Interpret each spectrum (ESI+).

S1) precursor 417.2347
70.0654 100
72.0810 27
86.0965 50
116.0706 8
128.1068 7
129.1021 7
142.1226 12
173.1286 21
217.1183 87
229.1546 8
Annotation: Likely formula C18H32N4O7 ([M+H]+, ion C18H33N4O7+). RT = 69 s.
Peak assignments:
  229.1546: C11H21N2O3+
  217.1183: C9H17N2O4+
  173.1286: C8H17N2O2+
  142.1226: C8H16NO+
  129.1021: C6H13N2O+
  128.1068: C7H14NO+
  116.0706: C5H10NO2+
  86.0965: C5H12N+
  72.0810: C4H10N+
  70.0654: C4H8N+

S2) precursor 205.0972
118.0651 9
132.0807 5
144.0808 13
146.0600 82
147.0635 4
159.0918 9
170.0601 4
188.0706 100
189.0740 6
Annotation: Level 2: Tryptophan | C11H12N2O2 | [M+H]+ | NC(Cc1c[nH]c2ccccc12)C(=O)O The isomer O=C(O)CNCc1c[nH]c2ccccc12 fits about as well. RT = 71 s.
Peak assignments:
  188.0706: C11H10NO2+ (loss of NH3)
  170.0601: C11H8NO+ (loss of H2O + NH3)
  159.0918: C10H11N2+ (loss of CH2O2)
  146.0600: C9H8NO+ (loss of C2H5NO)
  144.0808: C10H10N+ (loss of CH3NO2)
  132.0807: C9H10N+ (loss of C2H3NO2)
  118.0651: C8H8N+ (loss of C3H5NO2)

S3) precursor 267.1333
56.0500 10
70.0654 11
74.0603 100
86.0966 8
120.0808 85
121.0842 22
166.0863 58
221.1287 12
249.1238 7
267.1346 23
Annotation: Putatively H-Thr-Phe-OH (C13H18N2O4, [M+H]+): CC(O)C(N)C(=O)NC(Cc1ccccc1)C(=O)O Regioisomers cannot be ruled out by MS2. RT = 71 s.
Peak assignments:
  267.1346: C13H19N2O4+ (precursor)
  249.1238: C13H17N2O3+ (loss of H2O)
  221.1287: C12H17N2O2+ (loss of CH2O2)
  166.0863: C9H12NO2+ (*NC(Cc1ccccc1)C(=O)O)
  120.0808: C8H10N+ phenylalanine immonium
  86.0966: C5H12N+
  74.0603: C3H8NO+
  70.0654: C4H8N+
  56.0500: C3H6N+

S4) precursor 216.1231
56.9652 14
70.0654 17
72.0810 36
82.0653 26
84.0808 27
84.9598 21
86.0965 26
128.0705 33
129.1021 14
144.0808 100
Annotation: Likely formula C10H17NO4 ([M+H]+, ion C10H18NO4+). RT = 76 s.
Peak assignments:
  144.0808: C10H10N+ (loss of H8O4)
  128.0705: C6H10NO2+ (loss of C4H8O2)
  86.0965: C5H12N+
  84.0808: C5H10N+
  82.0653: C5H8N+
  72.0810: C4H10N+
  70.0654: C4H8N+

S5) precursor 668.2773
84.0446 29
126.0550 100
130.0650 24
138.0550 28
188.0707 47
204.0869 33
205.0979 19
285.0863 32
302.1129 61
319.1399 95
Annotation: Likely formula C29H41N5O13 ([M+H]+, ion C29H42N5O13+). RT = 79 s.
Peak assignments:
  302.1129: C15H16N3O4+
  285.0863: C15H13N2O4+
  205.0979: C11H13N2O2+
  204.0869: C8H14NO5+
  188.0707: C11H10NO2+
  138.0550: C7H8NO2+
  130.0650: C9H8N+
  126.0550: C6H8NO2+
  84.0446: C4H6NO+

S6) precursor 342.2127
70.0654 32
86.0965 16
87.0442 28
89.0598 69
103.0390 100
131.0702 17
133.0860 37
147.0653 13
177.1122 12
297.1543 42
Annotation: Composition C14H32NO8+; not identified further. RT = 87 s.
Peak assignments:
  297.1543: C12H25O8+ (loss of C2H7N)
  177.1122: C8H17O4+
  147.0653: C6H11O4+
  131.0702: C6H11O3+
  103.0390: C4H7O3+
  89.0598: C4H9O2+
  87.0442: C4H7O2+

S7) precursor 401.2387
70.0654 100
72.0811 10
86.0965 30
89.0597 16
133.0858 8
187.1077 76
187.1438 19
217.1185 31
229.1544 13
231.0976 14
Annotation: Likely formula C18H32N4O6 ([M+H]+, ion C18H33N4O6+). RT = 91 s.
Peak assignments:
  231.0976: C9H15N2O5+
  229.1544: C11H21N2O3+
  217.1185: C9H17N2O4+
  187.1438: C9H19N2O2+
  187.1077: C8H15N2O3+
  89.0597: C4H9O2+
  86.0965: C5H12N+
  72.0811: C4H10N+
  70.0654: C4H8N+

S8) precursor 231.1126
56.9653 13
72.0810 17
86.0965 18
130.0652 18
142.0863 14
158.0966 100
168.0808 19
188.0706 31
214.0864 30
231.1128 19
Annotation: Level 3: C13H14N2O2 | [M+H]+ | Tetrahydroharman-3-carboxylic acid or isomer | CC1NC(C(=O)O)Cc2c1[nH]c1ccccc21. RT = 98 s.
Peak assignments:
  231.1128: C13H15N2O2+ (precursor)
  214.0864: C13H12NO2+ (loss of NH3)
  188.0706: C11H10NO2+ (loss of C2H5N)
  168.0808: C12H10N+ (loss of CH5NO2)
  158.0966: C11H12N+ (loss of C2H3NO2)
  130.0652: C9H8N+

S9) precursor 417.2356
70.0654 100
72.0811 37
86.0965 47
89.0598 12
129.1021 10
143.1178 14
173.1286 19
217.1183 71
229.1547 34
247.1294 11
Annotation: Likely formula C18H32N4O7 ([M+H]+, ion C18H33N4O7+). RT = 99 s.
Peak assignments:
  247.1294: C10H19N2O5+
  229.1547: C11H21N2O3+
  217.1183: C9H17N2O4+
  173.1286: C8H17N2O2+
  143.1178: C7H15N2O+
  129.1021: C6H13N2O+
  89.0598: C4H9O2+
  86.0965: C5H12N+
  72.0811: C4H10N+
  70.0654: C4H8N+

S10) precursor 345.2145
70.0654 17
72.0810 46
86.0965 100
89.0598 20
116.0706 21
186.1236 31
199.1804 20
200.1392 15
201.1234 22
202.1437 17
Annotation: Likely formula C15H28N4O5 ([M+H]+, ion C15H29N4O5+). RT = 104 s.
Peak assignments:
  202.1437: C10H20NO3+
  201.1234: C9H17N2O3+
  200.1392: C9H18N3O2+
  199.1804: C11H23N2O+
  186.1236: C8H16N3O2+
  116.0706: C5H10NO2+
  89.0598: C4H9O2+
  86.0965: C5H12N+
  72.0810: C4H10N+
  70.0654: C4H8N+
Candidates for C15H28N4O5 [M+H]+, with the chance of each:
  Asn-Val-Ile, CCC(C)C(NC(=O)C(NC(=O)C(N)CC(N)=O)C(C)C)C(=O)O 0.16
  Asn-Val-Leu, CC(C)CC(NC(=O)C(NC(=O)C(N)CC(N)=O)C(C)C)C(=O)O 0.06
  other 0.78

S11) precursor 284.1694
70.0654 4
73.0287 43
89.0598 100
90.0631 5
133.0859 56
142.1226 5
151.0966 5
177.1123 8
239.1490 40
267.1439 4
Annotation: Likely formula C11H22O7 ([M+NH4]+, ion C11H26NO7+). RT = 104 s.
Peak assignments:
  267.1439: C11H23O7+ (loss of NH3)
  239.1490: C10H23O6+ (loss of CH3NO)
  177.1123: C8H17O4+
  151.0966: C6H15O4+
  89.0598: C4H9O2+
  73.0287: C3H5O2+
Candidates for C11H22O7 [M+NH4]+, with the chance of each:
  O=COCCOCCOCCOCCOCCO (in silico) 0.21
  other 0.79

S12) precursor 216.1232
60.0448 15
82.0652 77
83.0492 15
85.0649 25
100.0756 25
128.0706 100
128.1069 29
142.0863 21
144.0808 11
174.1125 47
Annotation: Likely formula C10H17NO4 ([M+H]+, ion C10H18NO4+). RT = 107 s.
Peak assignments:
  174.1125: C8H16NO3+ (loss of C2H2O)
  144.0808: C10H10N+ (loss of H8O4)
  142.0863: C7H12NO2+ (loss of C3H6O2)
  128.1069: C7H14NO+ (loss of C3H4O3)
  128.0706: C6H10NO2+ (loss of C4H8O2)
  100.0756: C5H10NO+
  85.0649: C5H9O+
  83.0492: C5H7O+
  82.0652: C5H8N+
  60.0448: C2H6NO+

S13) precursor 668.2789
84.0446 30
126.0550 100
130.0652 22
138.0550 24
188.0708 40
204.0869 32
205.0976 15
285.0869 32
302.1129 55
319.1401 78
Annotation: Likely formula C29H41N5O13 ([M+H]+, ion C29H42N5O13+). RT = 111 s.
Peak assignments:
  302.1129: C15H16N3O4+
  285.0869: C15H13N2O4+
  205.0976: C11H13N2O2+
  204.0869: C8H14NO5+
  188.0708: C11H10NO2+
  138.0550: C7H8NO2+
  130.0652: C9H8N+
  126.0550: C6H8NO2+
  84.0446: C4H6NO+

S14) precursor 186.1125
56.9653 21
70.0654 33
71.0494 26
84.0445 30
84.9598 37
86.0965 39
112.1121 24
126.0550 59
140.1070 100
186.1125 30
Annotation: Composition C9H16NO3+; not identified further. RT = 113 s.
Peak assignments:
  186.1125: C9H16NO3+ (precursor)
  140.1070: C8H14NO+ (loss of CH2O2)
  126.0550: C6H8NO2+ (loss of C3H8O)
  112.1121: C7H14N+ (loss of C2H2O3)
  86.0965: C5H12N+
  84.0445: C4H6NO+
  71.0494: C4H7O+
  70.0654: C4H8N+

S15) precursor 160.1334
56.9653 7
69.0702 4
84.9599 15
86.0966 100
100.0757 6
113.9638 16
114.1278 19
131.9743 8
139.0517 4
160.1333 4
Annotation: Composition C8H18NO2+; not identified further. RT = 114 s.
Peak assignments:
  160.1333: C8H18NO2+ (precursor)
  114.1278: C7H16N+ (loss of CH2O2)
  100.0757: C5H10NO+ (loss of C3H8O)
  86.0966: C5H12N+ (loss of C3H6O2)
  69.0702: C5H9+ (loss of C3H9NO2)

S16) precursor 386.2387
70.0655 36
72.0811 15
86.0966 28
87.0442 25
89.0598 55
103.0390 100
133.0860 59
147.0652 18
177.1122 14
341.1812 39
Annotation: Composition C16H36NO9+; not identified further. RT = 115 s.
Peak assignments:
  341.1812: C14H29O9+ (loss of C2H7N)
  177.1122: C8H17O4+
  147.0652: C6H11O4+
  103.0390: C4H7O3+
  89.0598: C4H9O2+
  87.0442: C4H7O2+

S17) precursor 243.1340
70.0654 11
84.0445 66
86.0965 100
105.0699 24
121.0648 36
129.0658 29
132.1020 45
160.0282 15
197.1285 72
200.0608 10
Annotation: Composition C11H19N2O4+; not identified further. Class: Carboxylic acids and derivatives. RT = 116 s.
Peak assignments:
  197.1285: C10H17N2O2+ (loss of CH2O2)
  132.1020: C6H14NO2+
  129.0658: C5H9N2O2+
  121.0648: C8H9O+
  105.0699: C8H9+
  86.0965: C5H12N+
  84.0445: C4H6NO+
  70.0654: C4H8N+

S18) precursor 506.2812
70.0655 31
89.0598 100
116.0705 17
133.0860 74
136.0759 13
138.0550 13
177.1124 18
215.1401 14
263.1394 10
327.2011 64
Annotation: Composition C20H44NO13+; not identified further. Class: Organooxygen compounds. RT = 117 s.
Peak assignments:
  327.2011: C14H31O8+
  177.1124: C8H17O4+
  89.0598: C4H9O2+

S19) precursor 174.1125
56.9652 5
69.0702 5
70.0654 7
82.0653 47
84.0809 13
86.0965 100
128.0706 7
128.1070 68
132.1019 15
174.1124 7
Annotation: Composition C8H16NO3+; not identified further. RT = 118 s.
Peak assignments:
  174.1124: C8H16NO3+ (precursor)
  132.1019: C6H14NO2+ (loss of C2H2O)
  128.1070: C7H14NO+ (loss of CH2O2)
  128.0706: C6H10NO2+ (loss of C2H6O)
  86.0965: C5H12N+ (loss of C3H4O3)
  84.0809: C5H10N+ (loss of C3H6O3)
  82.0653: C5H8N+ (loss of C3H8O3)
  70.0654: C4H8N+
  69.0702: C5H9+

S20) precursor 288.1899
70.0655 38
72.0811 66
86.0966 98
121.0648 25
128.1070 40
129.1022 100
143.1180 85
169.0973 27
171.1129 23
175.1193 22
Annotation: Likely formula C13H25N3O4 ([M+H]+, ion C13H26N3O4+). RT = 120 s.
Peak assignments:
  171.1129: C8H15N2O2+
  169.0973: C8H13N2O2+
  143.1180: C7H15N2O+
  129.1022: C6H13N2O+
  128.1070: C7H14NO+
  121.0648: C8H9O+
  86.0966: C5H12N+
  72.0811: C4H10N+
  70.0655: C4H8N+
Candidates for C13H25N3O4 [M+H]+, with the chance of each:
  Gly-Ile-Val, CCC(C)C(NC(=O)CN)C(=O)NC(C(=O)O)C(C)C 0.07
  Gly-Val-Ile, CCC(C)C(NC(=O)C(NC(=O)CN)C(C)C)C(=O)O 0.06
  other 0.87

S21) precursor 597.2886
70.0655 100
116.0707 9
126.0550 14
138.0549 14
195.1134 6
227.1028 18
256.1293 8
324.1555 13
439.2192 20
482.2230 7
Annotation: Likely formula C26H40N6O10 ([M+H]+, ion C26H41N6O10+). Class: Polypeptides. RT = 121 s.
Peak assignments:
  482.2230: C21H32N5O8+
  439.2192: C20H31N4O7+
  324.1555: C15H22N3O5+
  256.1293: C11H18N3O4+
  227.1028: C10H15N2O4+
  195.1134: C10H15N2O2+
  138.0549: C7H8NO2+
  126.0550: C6H8NO2+
  116.0707: C5H10NO2+
  70.0655: C4H8N+

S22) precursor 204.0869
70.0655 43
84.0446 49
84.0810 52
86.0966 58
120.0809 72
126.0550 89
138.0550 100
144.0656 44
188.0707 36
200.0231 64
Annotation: Composition C8H14NO5+; not identified further. RT = 122 s.
Peak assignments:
  144.0656: C6H10NO3+ (loss of C2H4O2)
  138.0550: C7H8NO2+ (loss of CH6O3)
  126.0550: C6H8NO2+ (loss of C2H6O3)
  86.0966: C5H12N+
  84.0810: C5H10N+
  84.0446: C4H6NO+
  70.0655: C4H8N+
Candidates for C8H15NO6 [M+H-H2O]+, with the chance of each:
  N-acetylglucosamine, CC(=O)NC1C(O)OC(CO)C(O)C1O 0.26
  other 0.74

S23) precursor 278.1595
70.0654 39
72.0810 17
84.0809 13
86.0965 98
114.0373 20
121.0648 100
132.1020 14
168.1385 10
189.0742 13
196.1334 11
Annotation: Tentative composition C12H24NO6+. RT = 122 s.
Peak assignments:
  196.1334: C11H18NO2+ (loss of CH6O4)
  168.1385: C10H18NO+
  132.1020: C6H14NO2+
  121.0648: C8H9O+
  86.0965: C5H12N+
  84.0809: C5H10N+
  72.0810: C4H10N+
  70.0654: C4H8N+

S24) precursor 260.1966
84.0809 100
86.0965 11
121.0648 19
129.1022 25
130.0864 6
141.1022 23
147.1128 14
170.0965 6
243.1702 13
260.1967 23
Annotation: Level 3: C12H25N3O3 | [M+H]+ | H-Lys-Leu-OH or isomer | CC(C)CC(NC(=O)C(N)CCCCN)C(=O)O The isomer Lysyl-Isoleucine (CCC(C)C(NC(=O)C(N)CCCCN)C(=O)O) fits about as well. RT = 124 s.
Peak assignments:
  260.1967: C12H26N3O3+ (precursor)
  243.1702: C12H23N2O3+ (loss of NH3)
  147.1128: C6H15N2O2+
  130.0864: C6H12NO2+
  129.1022: C6H13N2O+
  86.0965: C5H12N+
  84.0809: C5H10N+

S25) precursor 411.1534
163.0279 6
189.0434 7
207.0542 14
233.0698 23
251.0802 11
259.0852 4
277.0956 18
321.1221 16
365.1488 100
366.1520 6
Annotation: No confident match or formula. RT = 125 s

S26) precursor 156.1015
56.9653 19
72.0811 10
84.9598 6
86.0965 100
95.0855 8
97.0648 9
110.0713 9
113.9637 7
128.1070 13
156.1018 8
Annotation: Composition C8H14NO2+; not identified further. RT = 129 s.
Peak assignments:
  156.1018: C8H14NO2+ (precursor)
  128.1070: C7H14NO+ (loss of CO)
  97.0648: C6H9O+ (loss of C2H5NO)
  95.0855: C7H11+ (loss of CH3NO2)
  86.0965: C5H12N+ (loss of C3H2O2)
  72.0811: C4H10N+ (loss of C4H4O2)

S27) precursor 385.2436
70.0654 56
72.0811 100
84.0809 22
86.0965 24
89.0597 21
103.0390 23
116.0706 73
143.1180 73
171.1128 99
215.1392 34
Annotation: Likely formula C18H32N4O5 ([M+H]+, ion C18H33N4O5+). RT = 130 s.
Peak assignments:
  215.1392: C10H19N2O3+
  171.1128: C8H15N2O2+
  143.1180: C7H15N2O+
  116.0706: C5H10NO2+
  103.0390: C4H7O3+
  86.0965: C5H12N+
  84.0809: C5H10N+
  72.0811: C4H10N+
  70.0654: C4H8N+

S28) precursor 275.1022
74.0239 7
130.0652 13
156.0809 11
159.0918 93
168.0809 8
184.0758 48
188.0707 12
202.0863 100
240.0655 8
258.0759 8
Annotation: Formula only (level 4): C14H14N2O4, [M+H]+. RT = 130 s.
Peak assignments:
  258.0759: C14H12NO4+ (loss of NH3)
  240.0655: C14H10NO3+ (loss of H2O + NH3)
  202.0863: C12H12NO2+ (loss of C2H3NO2)
  188.0707: C11H10NO2+ (loss of C3H5NO2)
  184.0758: C12H10NO+ (loss of C2H5NO3)
  168.0809: C12H10N+
  159.0918: C10H11N2+
  156.0809: C11H10N+
  130.0652: C9H8N+
  74.0239: C2H4NO2+

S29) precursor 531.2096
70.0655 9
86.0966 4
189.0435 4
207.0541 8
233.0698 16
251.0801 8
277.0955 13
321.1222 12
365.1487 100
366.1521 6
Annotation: Not annotated. RT = 133 s

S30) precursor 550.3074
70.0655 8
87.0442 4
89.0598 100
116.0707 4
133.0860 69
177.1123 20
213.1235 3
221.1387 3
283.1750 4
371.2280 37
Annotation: Likely formula C22H44O14 ([M+NH4]+, ion C22H48NO14+). RT = 137 s.
Peak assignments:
  371.2280: C16H35O9+
  177.1123: C8H17O4+
  89.0598: C4H9O2+
Candidates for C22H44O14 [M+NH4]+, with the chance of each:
  OCCOCCOCCOCCOCCOCCOCCOCCOC1OC(CO)C(O)C(O)C1O (in silico) 0.20
  other 0.80

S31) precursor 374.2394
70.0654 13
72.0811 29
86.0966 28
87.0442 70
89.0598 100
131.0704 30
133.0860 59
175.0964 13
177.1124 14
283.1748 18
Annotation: Composition C15H36NO9+; not identified further. RT = 138 s.
Peak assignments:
  283.1748: C12H27O7+ (loss of C3H9NO2)
  177.1124: C8H17O4+
  175.0964: C8H15O4+
  131.0704: C6H11O3+
  89.0598: C4H9O2+
  87.0442: C4H7O2+

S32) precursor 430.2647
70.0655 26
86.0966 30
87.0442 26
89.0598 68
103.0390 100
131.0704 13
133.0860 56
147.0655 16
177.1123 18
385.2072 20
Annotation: Composition C18H40NO10+; not identified further. RT = 140 s.
Peak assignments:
  385.2072: C16H33O10+ (loss of C2H7N)
  177.1123: C8H17O4+
  147.0655: C6H11O4+
  131.0704: C6H11O3+
  103.0390: C4H7O3+
  89.0598: C4H9O2+
  87.0442: C4H7O2+

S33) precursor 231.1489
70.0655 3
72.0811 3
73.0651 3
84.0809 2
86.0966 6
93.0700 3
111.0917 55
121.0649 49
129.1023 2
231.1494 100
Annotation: Composition C14H19N2O+; not identified further. RT = 145 s.
Peak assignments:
  231.1494: C14H19N2O+ (precursor)
  121.0649: C8H9O+
  111.0917: C6H11N2+
  93.0700: C7H9+
  86.0966: C5H12N+
  84.0809: C5H10N+
  73.0651: C4H9O+
  72.0811: C4H10N+
  70.0655: C4H8N+

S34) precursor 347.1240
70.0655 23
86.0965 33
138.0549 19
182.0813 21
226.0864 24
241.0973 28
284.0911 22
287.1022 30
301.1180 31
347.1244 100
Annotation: Likely formula C17H18N2O6 ([M+H]+, ion C17H19N2O6+). RT = 148 s.
Peak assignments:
  347.1244: C17H19N2O6+ (precursor)
  301.1180: C16H17N2O4+ (loss of CH2O2)
  287.1022: C15H15N2O4+ (loss of C2H4O2)
  284.0911: C16H14NO4+ (loss of CH5NO2)
  241.0973: C14H13N2O2+
  226.0864: C14H12NO2+
  182.0813: C9H12NO3+
  138.0549: C7H8NO2+
  86.0965: C5H12N+
  70.0655: C4H8N+
Candidates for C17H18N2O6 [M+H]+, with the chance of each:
  Miraxanthin V, O=C(O)C1=CC(=CC=NCCc2ccc(O)c(O)c2)CC(C(=O)O)N1 0.18
  O=Cc1cc(CCC(=O)O)c(Cc2[nH]c(C=O)cc2CCC(=O)O)[nH]1 0.06
  NC(C(=O)NC(Cc1ccc(O)cc1)C(=O)O)c1cc(O)cc(O)c1 (in silico) 0.03
  other 0.73

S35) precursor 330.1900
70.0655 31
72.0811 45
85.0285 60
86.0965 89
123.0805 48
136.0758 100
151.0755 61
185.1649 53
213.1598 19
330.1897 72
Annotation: Level 3: CAR 9:2;O2 | C16H27NO6 | [M+H]+. Only the carbons, unsaturation and extra oxygens of the chain are known. RT = 148 s.
Peak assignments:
  330.1897: C16H28NO6+ (precursor)
  151.0755: C9H11O2+
  136.0758: C8H10NO+
  123.0805: C8H11O+
  86.0965: C5H12N+
  85.0285: C4H5O2+
  72.0811: C4H10N+
  70.0655: C4H8N+

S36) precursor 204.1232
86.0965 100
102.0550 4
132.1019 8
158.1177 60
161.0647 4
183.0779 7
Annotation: Composition C9H18NO4+; not identified further. RT = 149 s.
Peak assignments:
  158.1177: C8H16NO2+ (loss of CH2O2)
  132.1019: C6H14NO2+ (loss of C3H4O2)
  86.0965: C5H12N+

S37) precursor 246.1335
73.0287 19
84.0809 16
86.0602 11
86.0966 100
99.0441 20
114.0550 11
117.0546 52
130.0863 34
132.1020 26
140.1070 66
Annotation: Likely formula C11H19NO5 ([M+H]+, ion C11H20NO5+). RT = 149 s.
Peak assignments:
  140.1070: C8H14NO+
  132.1020: C6H14NO2+
  130.0863: C6H12NO2+
  117.0546: C5H9O3+
  114.0550: C5H8NO2+
  99.0441: C5H7O2+
  86.0966: C5H12N+
  86.0602: C4H8NO+
  84.0809: C5H10N+
  73.0287: C3H5O2+

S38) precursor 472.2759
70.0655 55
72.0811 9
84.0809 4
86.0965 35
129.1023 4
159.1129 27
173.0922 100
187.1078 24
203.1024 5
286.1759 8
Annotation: Likely formula C21H37N5O7 ([M+H]+, ion C21H38N5O7+). RT = 149 s.
Peak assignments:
  286.1759: C13H24N3O4+
  203.1024: C8H15N2O4+
  187.1078: C8H15N2O3+
  173.0922: C7H13N2O3+
  159.1129: C7H15N2O2+
  86.0965: C5H12N+
  72.0811: C4H10N+
  70.0655: C4H8N+

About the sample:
Organism: Homo sapiens
Acquired on: Q Exactive
Study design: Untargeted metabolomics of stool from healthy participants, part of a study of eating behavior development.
Method: C18 RP-UHPLC, Q Exactive, positive mode
Material: stool
Extract: ethanol-water (9:1)
Clinical group: healthy
Project: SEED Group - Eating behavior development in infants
